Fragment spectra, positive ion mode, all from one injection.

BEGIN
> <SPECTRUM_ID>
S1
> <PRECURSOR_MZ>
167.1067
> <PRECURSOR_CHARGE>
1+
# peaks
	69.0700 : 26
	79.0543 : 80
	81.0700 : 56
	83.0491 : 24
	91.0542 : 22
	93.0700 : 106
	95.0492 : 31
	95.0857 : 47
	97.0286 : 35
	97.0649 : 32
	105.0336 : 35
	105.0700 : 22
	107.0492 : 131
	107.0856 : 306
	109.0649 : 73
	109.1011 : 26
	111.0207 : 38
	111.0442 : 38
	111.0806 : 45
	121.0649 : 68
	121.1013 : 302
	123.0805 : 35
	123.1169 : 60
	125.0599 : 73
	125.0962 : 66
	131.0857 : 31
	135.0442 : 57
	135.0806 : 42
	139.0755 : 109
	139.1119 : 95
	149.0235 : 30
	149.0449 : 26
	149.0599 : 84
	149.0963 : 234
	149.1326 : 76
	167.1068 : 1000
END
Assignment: Composition C10H15O2+; not identified further. Confidence 1.00. Observed at 833 s.
Peak formulas, by exact mass: 69.0700: C5H9+ (C5H6O2 lost); 79.0543: C6H7+ (C4H8O2 lost); 81.0700: C6H9+ (C4H6O2 lost); 83.0491: C5H7O+ (C5H8O lost); 91.0542: C7H7+ (C3H8O2 lost); 93.0700: C7H9+ (C3H6O2 lost); 95.0492: C6H7O+ (C4H8O lost); 95.0857: C7H11+ (C3H4O2 lost); 97.0286: C5H5O2+ (C5H10 lost); 97.0649: C6H9O+ (C4H6O lost); 105.0336: C7H5O+ (C3H10O lost); 105.0700: C8H9+ (C2H6O2 lost); 107.0492: C7H7O+ (C3H8O lost); 107.0856: C8H11+ (C2H4O2 lost); 109.0649: C7H9O+ (C3H6O lost); 109.1011: C8H13+ (C2H2O2 lost); 111.0442: C6H7O2+ (C4H8 lost); 111.0806: C7H11O+ (C3H4O lost); 121.0649: C8H9O+ (C2H6O lost); 121.1013: C9H13+ (CH2O2 lost); 123.0805: C8H11O+ (C2H4O lost); 123.1169: C9H15+ (CO2 lost); 125.0599: C7H9O2+ (C3H6 lost); 125.0962: C8H13O+ (C2H2O lost); 131.0857: C10H11+ (2 H2O lost); 135.0806: C9H11O+ (CH4O lost); 139.0755: C8H11O2+ (C2H4 lost); 139.1119: C9H15O+ (CO lost); 149.0963: C10H13O+ (H2O lost); 167.1068: C10H15O2+ (precursor)

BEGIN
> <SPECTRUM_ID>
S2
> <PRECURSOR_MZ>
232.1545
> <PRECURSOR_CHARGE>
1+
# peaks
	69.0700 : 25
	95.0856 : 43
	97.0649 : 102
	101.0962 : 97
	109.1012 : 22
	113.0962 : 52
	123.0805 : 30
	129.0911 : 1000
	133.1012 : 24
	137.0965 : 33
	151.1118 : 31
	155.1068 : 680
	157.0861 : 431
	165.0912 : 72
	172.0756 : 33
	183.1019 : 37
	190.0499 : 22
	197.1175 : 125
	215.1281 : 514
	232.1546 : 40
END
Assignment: Composition C11H22NO4+; not identified further. Confidence 1.00. Observed at 835 s.
Peak formulas, by exact mass: 95.0856: C7H11+; 97.0649: C6H9O+; 101.0962: C6H13O+; 113.0962: C7H13O+; 129.0911: C7H13O2+; 155.1068: C9H15O2+ (C2H7NO2 lost); 157.0861: C8H13O3+ (C3H9NO lost); 165.0912: C10H13O2+ (CH9NO2 lost); 197.1175: C11H17O3+ (H2O + NH3 lost); 215.1281: C11H19O4+ (NH3 lost); 232.1546: C11H22NO4+ (precursor)

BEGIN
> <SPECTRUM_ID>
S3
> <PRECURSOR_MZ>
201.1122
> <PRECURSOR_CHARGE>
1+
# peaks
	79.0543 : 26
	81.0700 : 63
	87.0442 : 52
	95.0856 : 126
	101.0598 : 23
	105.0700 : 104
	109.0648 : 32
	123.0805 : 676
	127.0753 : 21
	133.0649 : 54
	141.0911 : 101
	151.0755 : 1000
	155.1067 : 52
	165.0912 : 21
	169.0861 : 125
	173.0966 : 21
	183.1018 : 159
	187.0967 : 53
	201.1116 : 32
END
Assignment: Ion C10H17O4+, likely [M+H]+ of C10H16O4; structure open. Confidence 0.92. Observed at 837 s.
Candidates for C10H16O4 [M+H]+, with the chance of each: COC(=O)C1C(CC=O)CC(O)C1C: 0.13; COC(=O)C1CC2CCC1C(O)C2O: 0.05; 2-(4-methoxycarbonylcyclohexyl)acetic acid, COC(=O)C1CCC(CC(=O)O)CC1: 0.04; methyl 5-(5-oxooxolan-2-yl)pentanoate, COC(=O)CCCCC1CCC(=O)O1: 0.03; something else: 0.75
Peak formulas, by exact mass: 81.0700: C6H9+; 87.0442: C4H7O2+; 95.0856: C7H11+; 105.0700: C8H9+ (C2H8O4 lost); 123.0805: C8H11O+ (C2H6O3 lost); 133.0649: C9H9O+ (CH8O3 lost); 141.0911: C8H13O2+ (C2H4O2 lost); 151.0755: C9H11O2+ (CH6O2 lost); 155.1067: C9H15O2+ (CH2O2 lost); 169.0861: C9H13O3+ (CH4O lost); 183.1018: C10H15O3+ (H2O lost); 187.0967: C9H15O4+ (CH2 lost); 201.1116: C10H17O4+ (precursor)

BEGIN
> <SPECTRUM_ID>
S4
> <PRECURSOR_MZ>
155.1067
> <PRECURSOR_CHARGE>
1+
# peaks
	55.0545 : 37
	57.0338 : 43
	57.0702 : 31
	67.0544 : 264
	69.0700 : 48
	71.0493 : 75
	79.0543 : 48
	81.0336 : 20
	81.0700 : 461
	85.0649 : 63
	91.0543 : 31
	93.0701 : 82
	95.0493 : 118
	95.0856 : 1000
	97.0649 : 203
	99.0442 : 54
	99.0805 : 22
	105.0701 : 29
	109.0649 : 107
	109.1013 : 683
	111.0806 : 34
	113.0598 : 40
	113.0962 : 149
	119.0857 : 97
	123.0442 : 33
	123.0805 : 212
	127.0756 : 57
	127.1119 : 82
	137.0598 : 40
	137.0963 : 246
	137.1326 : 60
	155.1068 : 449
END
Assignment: Composition C9H15O2+; not identified further. Confidence 1.00. Observed at 837 s.
Peak formulas, by exact mass: 57.0338: C3H5O+ (C6H10O lost); 67.0544: C5H7+ (C4H8O2 lost); 69.0700: C5H9+ (C4H6O2 lost); 71.0493: C4H7O+ (C5H8O lost); 79.0543: C6H7+ (C3H8O2 lost); 81.0700: C6H9+ (C3H6O2 lost); 85.0649: C5H9O+ (C4H6O lost); 93.0701: C7H9+ (C2H6O2 lost); 95.0493: C6H7O+ (C3H8O lost); 95.0856: C7H11+ (C2H4O2 lost); 97.0649: C6H9O+ (C3H6O lost); 99.0442: C5H7O2+ (C4H8 lost); 109.0649: C7H9O+ (C2H6O lost); 109.1013: C8H13+ (CH2O2 lost); 113.0598: C6H9O2+ (C3H6 lost); 113.0962: C7H13O+ (C2H2O lost); 119.0857: C9H11+ (2 H2O lost); 123.0805: C8H11O+ (CH4O lost); 127.0756: C7H11O2+ (C2H4 lost); 127.1119: C8H15O+ (CO lost); 137.0963: C9H13O+ (H2O lost); 155.1068: C9H15O2+ (precursor)

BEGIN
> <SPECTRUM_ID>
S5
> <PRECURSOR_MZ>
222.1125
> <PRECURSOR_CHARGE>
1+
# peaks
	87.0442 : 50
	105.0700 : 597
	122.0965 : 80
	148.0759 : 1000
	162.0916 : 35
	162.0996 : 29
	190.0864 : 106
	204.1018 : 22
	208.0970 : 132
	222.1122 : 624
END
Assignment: Ion C12H16NO3+, likely [M+H]+ of C12H15NO3; structure open. Likely class: Fatty Acyls. Confidence 0.99. Observed at 837 s.
Candidates for C12H15NO3 [M+H]+, with the chance of each: methyl 3-oxo-3-(2-phenylethylamino)propanoate, COC(=O)CC(=O)NCCc1ccccc1: 0.18; O=C(O)CCC(=O)NCCc1ccccc1: 0.04; something else: 0.78
Peak formulas, by exact mass: 87.0442: C4H7O2+; 105.0700: C8H9+; 122.0965: C8H12N+; 148.0759: C9H10NO+ (C3H6O2 lost); 190.0864: C11H12NO2+ (CH4O lost); 208.0970: C11H14NO3+ (CH2 lost); 222.1122: C12H16NO3+ (precursor)

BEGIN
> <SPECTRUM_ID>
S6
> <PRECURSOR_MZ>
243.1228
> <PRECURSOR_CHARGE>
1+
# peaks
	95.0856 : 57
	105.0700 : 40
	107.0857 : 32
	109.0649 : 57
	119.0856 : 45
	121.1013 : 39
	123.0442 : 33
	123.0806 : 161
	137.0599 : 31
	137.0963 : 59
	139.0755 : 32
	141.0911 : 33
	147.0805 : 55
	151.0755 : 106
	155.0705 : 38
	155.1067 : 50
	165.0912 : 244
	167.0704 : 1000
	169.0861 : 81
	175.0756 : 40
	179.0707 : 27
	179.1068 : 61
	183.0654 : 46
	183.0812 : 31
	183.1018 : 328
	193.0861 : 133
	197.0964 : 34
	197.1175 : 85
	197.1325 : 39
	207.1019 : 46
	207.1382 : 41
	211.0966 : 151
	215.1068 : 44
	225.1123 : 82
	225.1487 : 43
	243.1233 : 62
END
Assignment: Ion C12H19O5+, likely [M+H]+ of C12H18O5; structure open. Confidence 0.86. Observed at 838 s.
Peak formulas, by exact mass: 95.0856: C7H11+; 105.0700: C8H9+; 109.0649: C7H9O+; 119.0856: C9H11+; 123.0806: C8H11O+; 137.0963: C9H13O+; 147.0805: C10H11O+ (C2H8O4 lost); 151.0755: C9H11O2+ (C3H8O3 lost); 155.1067: C9H15O2+ (C3H4O3 lost); 165.0912: C10H13O2+ (C2H6O3 lost); 167.0704: C9H11O3+ (C3H8O2 lost); 169.0861: C9H13O3+ (C3H6O2 lost); 179.1068: C11H15O2+ (CH2O2 + H2O lost); 183.0654: C9H11O4+ (C3H8O lost); 183.1018: C10H15O3+ (C2H4O2 lost); 193.0861: C11H13O3+ (CH6O2 lost); 197.1175: C11H17O3+ (CH2O2 lost); 207.1019: C12H15O3+ (2 H2O lost); 211.0966: C11H15O4+ (CH4O lost); 225.1123: C12H17O4+ (H2O lost); 243.1233: C12H19O5+ (precursor)

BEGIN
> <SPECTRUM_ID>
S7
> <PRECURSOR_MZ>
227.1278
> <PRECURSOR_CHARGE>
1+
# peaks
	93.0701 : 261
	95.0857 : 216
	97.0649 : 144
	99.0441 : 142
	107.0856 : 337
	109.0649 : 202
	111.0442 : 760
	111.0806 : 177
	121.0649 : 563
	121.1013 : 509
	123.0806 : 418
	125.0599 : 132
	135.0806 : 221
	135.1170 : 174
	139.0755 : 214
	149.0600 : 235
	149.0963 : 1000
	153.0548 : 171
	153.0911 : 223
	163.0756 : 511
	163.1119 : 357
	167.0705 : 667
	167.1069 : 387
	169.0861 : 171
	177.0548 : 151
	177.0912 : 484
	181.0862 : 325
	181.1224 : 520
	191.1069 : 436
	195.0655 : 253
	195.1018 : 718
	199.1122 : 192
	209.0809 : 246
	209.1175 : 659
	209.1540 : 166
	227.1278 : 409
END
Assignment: Composition C12H19O4+; not identified further. Confidence 1.00. Observed at 838 s.
Peak formulas, by exact mass: 93.0701: C7H9+; 95.0857: C7H11+; 97.0649: C6H9O+; 99.0441: C5H7O2+; 107.0856: C8H11+; 109.0649: C7H9O+; 111.0442: C6H7O2+; 111.0806: C7H11O+; 121.0649: C8H9O+; 121.1013: C9H13+; 123.0806: C8H11O+; 125.0599: C7H9O2+; 135.0806: C9H11O+ (C3H8O3 lost); 135.1170: C10H15+ (C2H4O4 lost); 139.0755: C8H11O2+ (C4H8O2 lost); 149.0600: C9H9O2+ (C3H10O2 lost); 149.0963: C10H13O+ (C2H6O3 lost); 153.0548: C8H9O3+ (C4H10O lost); 153.0911: C9H13O2+ (C3H6O2 lost); 163.0756: C10H11O2+ (C2H8O2 lost); 163.1119: C11H15O+ (CH2O2 + H2O lost); 167.0705: C9H11O3+ (C3H8O lost); 167.1069: C10H15O2+ (C2H4O2 lost); 169.0861: C9H13O3+ (C3H6O lost); 177.0912: C11H13O2+ (CH6O2 lost); 181.0862: C10H13O3+ (C2H6O lost); 181.1224: C11H17O2+ (CH2O2 lost); 191.1069: C12H15O2+ (2 H2O lost); 195.1018: C11H15O3+ (CH4O lost); 209.1175: C12H17O3+ (H2O lost); 227.1278: C12H19O4+ (precursor)

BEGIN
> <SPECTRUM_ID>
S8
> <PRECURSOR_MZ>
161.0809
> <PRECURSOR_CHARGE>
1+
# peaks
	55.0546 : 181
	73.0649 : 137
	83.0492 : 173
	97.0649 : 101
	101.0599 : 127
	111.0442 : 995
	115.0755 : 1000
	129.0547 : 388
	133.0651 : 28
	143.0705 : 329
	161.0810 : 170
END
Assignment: Composition C7H13O4+; not identified further. Possibly formed in the source. Confidence 1.00. Observed at 838 s.
Peak formulas, by exact mass: 55.0546: C4H7+; 73.0649: C4H9O+ (C3H4O3 lost); 83.0492: C5H7O+ (C2H6O3 lost); 97.0649: C6H9O+ (CH2O2 + H2O lost); 101.0599: C5H9O2+ (C2H4O2 lost); 111.0442: C6H7O2+ (CH6O2 lost); 115.0755: C6H11O2+ (CH2O2 lost); 129.0547: C6H9O3+ (CH4O lost); 143.0705: C7H11O3+ (H2O lost); 161.0810: C7H13O4+ (precursor)

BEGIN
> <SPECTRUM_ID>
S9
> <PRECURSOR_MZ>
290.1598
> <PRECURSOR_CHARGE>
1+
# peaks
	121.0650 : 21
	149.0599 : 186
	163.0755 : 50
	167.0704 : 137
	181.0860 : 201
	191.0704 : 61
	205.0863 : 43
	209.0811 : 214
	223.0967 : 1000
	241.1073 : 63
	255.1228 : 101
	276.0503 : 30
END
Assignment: Ion C13H24NO6+, likely [M+NH4]+ of C13H20O6; structure open. Confidence 0.99. Observed at 838 s.
Peak formulas, by exact mass: 149.0599: C9H9O2+; 163.0755: C10H11O2+; 181.0860: C10H13O3+; 191.0704: C11H11O3+ (C2H13NO3 lost); 205.0863: C12H13O3+ (CH11NO3 lost); 209.0811: C11H13O4+ (C2H11NO2 lost); 223.0967: C12H15O4+ (CH9NO2 lost); 241.1073: C12H17O5+ (CH7NO lost); 255.1228: C13H19O5+ (H2O + NH3 lost)

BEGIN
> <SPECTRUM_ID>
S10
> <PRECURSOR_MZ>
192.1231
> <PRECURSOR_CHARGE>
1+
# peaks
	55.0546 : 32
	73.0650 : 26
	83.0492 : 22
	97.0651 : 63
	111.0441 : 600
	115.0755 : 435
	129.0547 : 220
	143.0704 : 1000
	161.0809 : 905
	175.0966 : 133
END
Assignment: Composition C8H18NO4+; not identified further. Confidence 1.00. Observed at 840 s.
Peak formulas, by exact mass: 97.0651: C6H9O+ (C2H9NO3 lost); 111.0441: C6H7O2+ (C2H11NO2 lost); 115.0755: C6H11O2+ (C2H7NO2 lost); 129.0547: C6H9O3+ (C2H9NO lost); 143.0704: C7H11O3+ (CH7NO lost); 161.0809: C7H13O4+ (CH5N lost); 175.0966: C8H15O4+ (NH3 lost)

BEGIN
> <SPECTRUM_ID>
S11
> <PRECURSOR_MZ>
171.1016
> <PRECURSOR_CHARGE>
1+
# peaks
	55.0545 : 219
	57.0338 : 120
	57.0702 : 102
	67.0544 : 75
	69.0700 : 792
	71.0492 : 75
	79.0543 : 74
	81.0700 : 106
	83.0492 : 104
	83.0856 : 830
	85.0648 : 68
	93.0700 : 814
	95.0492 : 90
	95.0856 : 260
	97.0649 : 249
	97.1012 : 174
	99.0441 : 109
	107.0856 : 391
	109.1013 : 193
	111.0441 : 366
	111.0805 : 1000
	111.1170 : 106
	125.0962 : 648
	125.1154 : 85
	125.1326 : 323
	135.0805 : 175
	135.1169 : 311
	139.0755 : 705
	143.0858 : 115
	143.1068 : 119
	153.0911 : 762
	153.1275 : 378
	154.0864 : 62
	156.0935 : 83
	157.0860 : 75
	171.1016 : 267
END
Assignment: Ion C9H15O3+, likely [M+H]+ of C9H14O3; structure open. Confidence 0.94. Observed at 840 s.
Candidates for C9H14O3 [M+H]+, with the chance of each: 4-hydroxybut-2-enyl 2-methylbut-2-enoate, CC=C(C)C(=O)OCC=CCO: 0.09; [(Z)-hex-2-enyl] 2-oxopropanoate, CCCC=CCOC(=O)C(C)=O: 0.04; something else: 0.87
Peak formulas, by exact mass: 55.0545: C4H7+; 57.0338: C3H5O+; 57.0702: C4H9+; 67.0544: C5H7+; 69.0700: C5H9+; 71.0492: C4H7O+; 79.0543: C6H7+ (C3H8O3 lost); 81.0700: C6H9+ (C3H6O3 lost); 83.0492: C5H7O+ (C4H8O2 lost); 83.0856: C6H11+ (C3H4O3 lost); 85.0648: C5H9O+ (C4H6O2 lost); 93.0700: C7H9+ (C2H6O3 lost); 95.0492: C6H7O+ (C3H8O2 lost); 95.0856: C7H11+ (C2H4O3 lost); 97.0649: C6H9O+ (C3H6O2 lost); 97.1012: C7H13+ (C2H2O3 lost); 99.0441: C5H7O2+ (C4H8O lost); 107.0856: C8H11+ (CH2O2 + H2O lost); 109.1013: C8H13+ (CH2O3 lost); 111.0441: C6H7O2+ (C3H8O lost); 111.0805: C7H11O+ (C2H4O2 lost); 125.0962: C8H13O+ (CH2O2 lost); 135.0805: C9H11O+ (2 H2O lost); 139.0755: C8H11O2+ (CH4O lost); 143.1068: C8H15O2+ (CO lost); 153.0911: C9H13O2+ (H2O lost); 157.0860: C8H13O3+ (CH2 lost); 171.1016: C9H15O3+ (precursor)

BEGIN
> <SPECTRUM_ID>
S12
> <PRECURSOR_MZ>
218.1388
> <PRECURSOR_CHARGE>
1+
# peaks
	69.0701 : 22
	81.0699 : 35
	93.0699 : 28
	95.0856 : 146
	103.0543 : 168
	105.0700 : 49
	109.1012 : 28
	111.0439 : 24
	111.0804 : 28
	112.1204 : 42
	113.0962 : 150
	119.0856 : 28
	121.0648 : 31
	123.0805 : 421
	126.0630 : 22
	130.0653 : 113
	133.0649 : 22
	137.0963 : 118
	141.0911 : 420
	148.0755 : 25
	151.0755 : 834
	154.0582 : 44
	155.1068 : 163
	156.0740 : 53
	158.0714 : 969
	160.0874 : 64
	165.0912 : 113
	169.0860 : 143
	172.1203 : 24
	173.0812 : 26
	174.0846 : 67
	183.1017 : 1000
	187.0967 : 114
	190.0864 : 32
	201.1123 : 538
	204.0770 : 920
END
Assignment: Ion C10H20NO4+, likely [M+NH4]+ of C10H16O4; structure open. Confidence 0.99. Observed at 842 s.
Peak formulas, by exact mass: 95.0856: C7H11+; 103.0543: C8H7+; 105.0700: C8H9+; 113.0962: C7H13O+; 123.0805: C8H11O+ (C2H9NO3 lost); 137.0963: C9H13O+ (CH7NO3 lost); 141.0911: C8H13O2+ (C2H7NO2 lost); 151.0755: C9H11O2+ (CH9NO2 lost); 155.1068: C9H15O2+ (CH5NO2 lost); 165.0912: C10H13O2+ (2 H2O + NH3 lost); 169.0860: C9H13O3+ (CH7NO lost); 183.1017: C10H15O3+ (H2O + NH3 lost); 187.0967: C9H15O4+ (CH5N lost); 201.1123: C10H17O4+ (NH3 lost)

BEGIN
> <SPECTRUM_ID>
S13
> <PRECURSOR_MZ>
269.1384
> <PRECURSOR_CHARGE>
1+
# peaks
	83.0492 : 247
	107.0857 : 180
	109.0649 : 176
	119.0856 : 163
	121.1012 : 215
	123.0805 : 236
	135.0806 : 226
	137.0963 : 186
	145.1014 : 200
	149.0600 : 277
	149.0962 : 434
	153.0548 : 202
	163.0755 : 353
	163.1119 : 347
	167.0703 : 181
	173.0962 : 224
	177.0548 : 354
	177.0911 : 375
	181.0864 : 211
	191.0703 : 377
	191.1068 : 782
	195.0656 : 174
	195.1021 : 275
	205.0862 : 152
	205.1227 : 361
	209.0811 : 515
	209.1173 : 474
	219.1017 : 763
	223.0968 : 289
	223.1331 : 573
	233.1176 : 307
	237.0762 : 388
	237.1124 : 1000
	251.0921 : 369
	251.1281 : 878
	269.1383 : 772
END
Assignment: Composition C14H21O5+; not identified further. Confidence 1.00. Observed at 842 s.
Peak formulas, by exact mass: 83.0492: C5H7O+; 107.0857: C8H11+; 109.0649: C7H9O+; 119.0856: C9H11+; 121.1012: C9H13+; 123.0805: C8H11O+; 135.0806: C9H11O+; 137.0963: C9H13O+; 145.1014: C11H13+; 149.0600: C9H9O2+; 149.0962: C10H13O+; 153.0548: C8H9O3+; 163.0755: C10H11O2+; 163.1119: C11H15O+; 167.0703: C9H11O3+; 173.0962: C12H13O+ (C2H8O4 lost); 177.0911: C11H13O2+ (C3H8O3 lost); 181.0864: C10H13O3+ (C4H8O2 lost); 191.0703: C11H11O3+ (C3H10O2 lost); 191.1068: C12H15O2+ (C2H6O3 lost); 195.0656: C10H11O4+ (C4H10O lost); 195.1021: C11H15O3+ (C3H6O2 lost); 205.0862: C12H13O3+ (C2H8O2 lost); 205.1227: C13H17O2+ (CH2O2 + H2O lost); 209.0811: C11H13O4+ (C3H8O lost); 209.1173: C12H17O3+ (C2H4O2 lost); 219.1017: C13H15O3+ (CH6O2 lost); 223.0968: C12H15O4+ (C2H6O lost); 223.1331: C13H19O3+ (CH2O2 lost); 233.1176: C14H17O3+ (2 H2O lost); 237.1124: C13H17O4+ (CH4O lost); 251.1281: C14H19O4+ (H2O lost); 269.1383: C14H21O5+ (precursor)

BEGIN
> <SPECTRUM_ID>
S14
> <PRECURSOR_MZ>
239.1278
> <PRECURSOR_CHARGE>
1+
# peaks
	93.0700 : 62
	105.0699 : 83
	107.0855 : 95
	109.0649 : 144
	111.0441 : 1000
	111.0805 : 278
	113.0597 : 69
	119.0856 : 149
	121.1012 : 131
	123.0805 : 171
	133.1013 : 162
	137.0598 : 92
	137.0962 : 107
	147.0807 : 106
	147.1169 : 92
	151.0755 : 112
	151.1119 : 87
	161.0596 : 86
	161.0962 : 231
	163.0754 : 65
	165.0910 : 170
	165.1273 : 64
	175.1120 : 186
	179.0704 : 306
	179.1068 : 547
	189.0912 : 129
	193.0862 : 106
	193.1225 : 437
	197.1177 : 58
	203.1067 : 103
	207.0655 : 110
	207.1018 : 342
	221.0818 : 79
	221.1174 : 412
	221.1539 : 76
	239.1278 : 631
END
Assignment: Composition C13H19O4+; not identified further. Confidence 1.00. Observed at 843 s.
Peak formulas, by exact mass: 93.0700: C7H9+; 105.0699: C8H9+; 107.0855: C8H11+; 109.0649: C7H9O+; 111.0441: C6H7O2+; 111.0805: C7H11O+; 113.0597: C6H9O2+; 119.0856: C9H11+; 121.1012: C9H13+; 123.0805: C8H11O+; 133.1013: C10H13+; 137.0598: C8H9O2+; 137.0962: C9H13O+; 147.0807: C10H11O+ (C3H8O3 lost); 147.1169: C11H15+ (C2H4O4 lost); 151.0755: C9H11O2+ (C4H8O2 lost); 151.1119: C10H15O+ (C3H4O3 lost); 161.0596: C10H9O2+ (C3H10O2 lost); 161.0962: C11H13O+ (C2H6O3 lost); 163.0754: C10H11O2+ (C3H8O2 lost); 165.0910: C10H13O2+ (C3H6O2 lost); 165.1273: C11H17O+ (C2H2O3 lost); 175.1120: C12H15O+ (CH2O2 + H2O lost); 179.0704: C10H11O3+ (C3H8O lost); 179.1068: C11H15O2+ (C2H4O2 lost); 189.0912: C12H13O2+ (CH6O2 lost); 193.0862: C11H13O3+ (C2H6O lost); 193.1225: C12H17O2+ (CH2O2 lost); 197.1177: C11H17O3+ (C2H2O lost); 203.1067: C13H15O2+ (2 H2O lost); 207.1018: C12H15O3+ (CH4O lost); 221.1174: C13H17O3+ (H2O lost); 239.1278: C13H19O4+ (precursor)

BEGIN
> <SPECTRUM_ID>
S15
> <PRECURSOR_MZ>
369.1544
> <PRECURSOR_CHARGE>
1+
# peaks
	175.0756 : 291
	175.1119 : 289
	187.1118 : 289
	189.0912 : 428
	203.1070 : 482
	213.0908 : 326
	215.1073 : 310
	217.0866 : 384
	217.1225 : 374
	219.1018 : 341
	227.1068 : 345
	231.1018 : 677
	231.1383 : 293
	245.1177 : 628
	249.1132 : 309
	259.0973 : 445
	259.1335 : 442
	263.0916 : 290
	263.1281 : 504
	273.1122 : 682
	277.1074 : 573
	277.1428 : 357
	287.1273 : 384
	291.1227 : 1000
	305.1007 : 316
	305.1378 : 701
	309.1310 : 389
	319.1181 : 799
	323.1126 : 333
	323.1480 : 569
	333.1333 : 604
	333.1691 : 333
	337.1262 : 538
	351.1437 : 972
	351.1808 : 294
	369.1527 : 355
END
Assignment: Ion C18H25O8+, likely [M+H]+ of C18H24O8; structure open. Confidence 0.87. Observed at 844 s.
Peak formulas, by exact mass: 175.0756: C11H11O2+; 175.1119: C12H15O+; 187.1118: C13H15O+; 189.0912: C12H13O2+; 203.1070: C13H15O2+; 215.1073: C14H15O2+; 217.0866: C13H13O3+; 217.1225: C14H17O2+; 219.1018: C13H15O3+; 227.1068: C15H15O2+; 231.1018: C14H15O3+; 231.1383: C15H19O2+; 245.1177: C15H17O3+; 249.1132: C14H17O4+; 259.0973: C15H15O4+; 259.1335: C16H19O3+; 263.0916: C14H15O5+; 263.1281: C15H19O4+; 273.1122: C16H17O4+ (C2H8O4 lost); 277.1074: C15H17O5+ (C3H8O3 lost); 277.1428: C16H21O4+ (C2H4O4 lost); 287.1273: C17H19O4+ (CH6O4 lost); 291.1227: C16H19O5+ (C2H6O3 lost); 305.1378: C17H21O5+ (CH2O2 + H2O lost); 319.1181: C17H19O6+ (CH6O2 lost); 323.1126: C16H19O7+ (C2H6O lost); 333.1333: C18H21O6+ (2 H2O lost); 351.1437: C18H23O7+ (H2O lost); 369.1527: C18H25O8+ (precursor)

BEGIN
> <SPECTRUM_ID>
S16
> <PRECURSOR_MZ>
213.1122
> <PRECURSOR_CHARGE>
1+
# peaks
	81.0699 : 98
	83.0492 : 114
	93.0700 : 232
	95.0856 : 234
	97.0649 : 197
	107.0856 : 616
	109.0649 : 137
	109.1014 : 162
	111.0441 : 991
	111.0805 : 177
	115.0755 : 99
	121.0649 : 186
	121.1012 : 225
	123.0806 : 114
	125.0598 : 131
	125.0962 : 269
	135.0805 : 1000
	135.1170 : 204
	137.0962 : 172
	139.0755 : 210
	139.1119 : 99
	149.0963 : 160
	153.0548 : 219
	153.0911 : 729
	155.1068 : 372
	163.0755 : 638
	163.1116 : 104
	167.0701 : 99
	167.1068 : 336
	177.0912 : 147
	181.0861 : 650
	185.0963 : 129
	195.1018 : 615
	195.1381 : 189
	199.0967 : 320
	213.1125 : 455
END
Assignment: Composition C11H17O4+; not identified further. Confidence 1.00. Observed at 844 s.
Peak formulas, by exact mass: 81.0699: C6H9+; 83.0492: C5H7O+; 93.0700: C7H9+; 95.0856: C7H11+; 97.0649: C6H9O+; 107.0856: C8H11+; 109.0649: C7H9O+; 109.1014: C8H13+; 111.0441: C6H7O2+; 111.0805: C7H11O+; 115.0755: C6H11O2+ (C5H6O2 lost); 121.0649: C8H9O+ (C3H8O3 lost); 121.1012: C9H13+ (C2H4O4 lost); 123.0806: C8H11O+ (C3H6O3 lost); 125.0598: C7H9O2+ (C4H8O2 lost); 125.0962: C8H13O+ (C3H4O3 lost); 135.0805: C9H11O+ (C2H6O3 lost); 135.1170: C10H15+ (CH2O4 lost); 137.0962: C9H13O+ (C2H4O3 lost); 139.0755: C8H11O2+ (C3H6O2 lost); 139.1119: C9H15O+ (C2H2O3 lost); 149.0963: C10H13O+ (CH2O2 + H2O lost); 153.0548: C8H9O3+ (C3H8O lost); 153.0911: C9H13O2+ (C2H4O2 lost); 155.1068: C9H15O2+ (C2H2O2 lost); 163.0755: C10H11O2+ (CH6O2 lost); 167.0701: C9H11O3+ (C2H6O lost); 167.1068: C10H15O2+ (CH2O2 lost); 177.0912: C11H13O2+ (2 H2O lost); 181.0861: C10H13O3+ (CH4O lost); 195.1018: C11H15O3+ (H2O lost); 199.0967: C10H15O4+ (CH2 lost); 213.1125: C11H17O4+ (precursor)

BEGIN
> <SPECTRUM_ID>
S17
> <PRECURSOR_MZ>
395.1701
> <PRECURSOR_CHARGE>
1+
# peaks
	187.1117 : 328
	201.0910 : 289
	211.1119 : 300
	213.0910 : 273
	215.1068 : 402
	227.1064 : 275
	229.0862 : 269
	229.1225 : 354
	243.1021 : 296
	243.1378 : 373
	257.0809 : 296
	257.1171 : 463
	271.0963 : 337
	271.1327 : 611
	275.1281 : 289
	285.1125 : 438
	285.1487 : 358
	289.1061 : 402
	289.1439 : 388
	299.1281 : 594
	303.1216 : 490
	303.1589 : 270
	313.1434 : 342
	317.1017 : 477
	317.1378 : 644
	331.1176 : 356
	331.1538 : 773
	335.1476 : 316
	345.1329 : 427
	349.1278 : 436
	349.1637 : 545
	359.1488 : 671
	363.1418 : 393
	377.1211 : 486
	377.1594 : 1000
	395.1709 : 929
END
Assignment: Ion C20H27O8+, likely [M+H]+ of C20H26O8; structure open. Confidence 0.97. Observed at 845 s.
Peak formulas, by exact mass: 187.1117: C13H15O+; 201.0910: C13H13O2+; 211.1119: C15H15O+; 213.0910: C14H13O2+; 215.1068: C14H15O2+; 227.1064: C15H15O2+; 229.0862: C14H13O3+; 229.1225: C15H17O2+; 243.1021: C15H15O3+; 243.1378: C16H19O2+; 257.1171: C16H17O3+; 271.1327: C17H19O3+; 275.1281: C16H19O4+; 285.1125: C17H17O4+; 285.1487: C18H21O3+; 289.1439: C17H21O4+; 299.1281: C18H19O4+ (C2H8O4 lost); 303.1589: C18H23O4+ (C2H4O4 lost); 313.1434: C19H21O4+ (CH6O4 lost); 317.1017: C17H17O6+ (C3H10O2 lost); 317.1378: C18H21O5+ (C2H6O3 lost); 331.1176: C18H19O6+ (C2H8O2 lost); 331.1538: C19H23O5+ (CH2O2 + H2O lost); 345.1329: C19H21O6+ (CH6O2 lost); 349.1278: C18H21O7+ (C2H6O lost); 359.1488: C20H23O6+ (2 H2O lost); 377.1594: C20H25O7+ (H2O lost); 395.1709: C20H27O8+ (precursor)

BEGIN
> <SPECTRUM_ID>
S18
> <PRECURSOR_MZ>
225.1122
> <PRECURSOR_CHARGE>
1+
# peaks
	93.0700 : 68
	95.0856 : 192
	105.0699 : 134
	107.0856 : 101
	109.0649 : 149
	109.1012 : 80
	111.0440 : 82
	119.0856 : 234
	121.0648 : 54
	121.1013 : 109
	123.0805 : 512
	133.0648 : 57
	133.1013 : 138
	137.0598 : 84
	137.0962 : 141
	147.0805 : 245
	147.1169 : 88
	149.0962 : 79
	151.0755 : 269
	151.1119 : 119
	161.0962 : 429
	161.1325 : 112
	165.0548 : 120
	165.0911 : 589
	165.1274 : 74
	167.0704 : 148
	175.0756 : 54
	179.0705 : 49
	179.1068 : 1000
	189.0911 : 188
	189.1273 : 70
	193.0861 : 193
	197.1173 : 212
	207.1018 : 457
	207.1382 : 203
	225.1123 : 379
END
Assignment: Composition C12H17O4+; not identified further. Confidence 1.00. Observed at 846 s.
Peak formulas, by exact mass: 93.0700: C7H9+; 95.0856: C7H11+; 105.0699: C8H9+; 107.0856: C8H11+; 109.0649: C7H9O+; 109.1012: C8H13+; 111.0440: C6H7O2+; 119.0856: C9H11+; 121.0648: C8H9O+; 121.1013: C9H13+; 123.0805: C8H11O+; 133.0648: C9H9O+ (C3H8O3 lost); 133.1013: C10H13+ (C2H4O4 lost); 137.0598: C8H9O2+ (C4H8O2 lost); 137.0962: C9H13O+ (C3H4O3 lost); 147.0805: C10H11O+ (C2H6O3 lost); 147.1169: C11H15+ (CH2O4 lost); 149.0962: C10H13O+ (C2H4O3 lost); 151.0755: C9H11O2+ (C3H6O2 lost); 151.1119: C10H15O+ (C2H2O3 lost); 161.0962: C11H13O+ (CH2O2 + H2O lost); 165.0548: C9H9O3+ (C3H8O lost); 165.0911: C10H13O2+ (C2H4O2 lost); 167.0704: C9H11O3+ (C3H6O lost); 175.0756: C11H11O2+ (CH6O2 lost); 179.0705: C10H11O3+ (C2H6O lost); 179.1068: C11H15O2+ (CH2O2 lost); 189.0911: C12H13O2+ (2 H2O lost); 193.0861: C11H13O3+ (CH4O lost); 197.1173: C11H17O3+ (CO lost); 207.1018: C12H15O3+ (H2O lost); 225.1123: C12H17O4+ (precursor)

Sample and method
Listed for the study as a whole: Synechococcus, environmental samples
Instrument: Q Exactive HF
Preparation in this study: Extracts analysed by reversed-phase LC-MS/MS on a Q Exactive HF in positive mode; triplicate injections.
Method: positive mode LC-MS/MS, Q Exactive HF
Data set: DOM Interlab-LCMS 2021 - Lab24
Tags: InterLab Study, DOM
Accession: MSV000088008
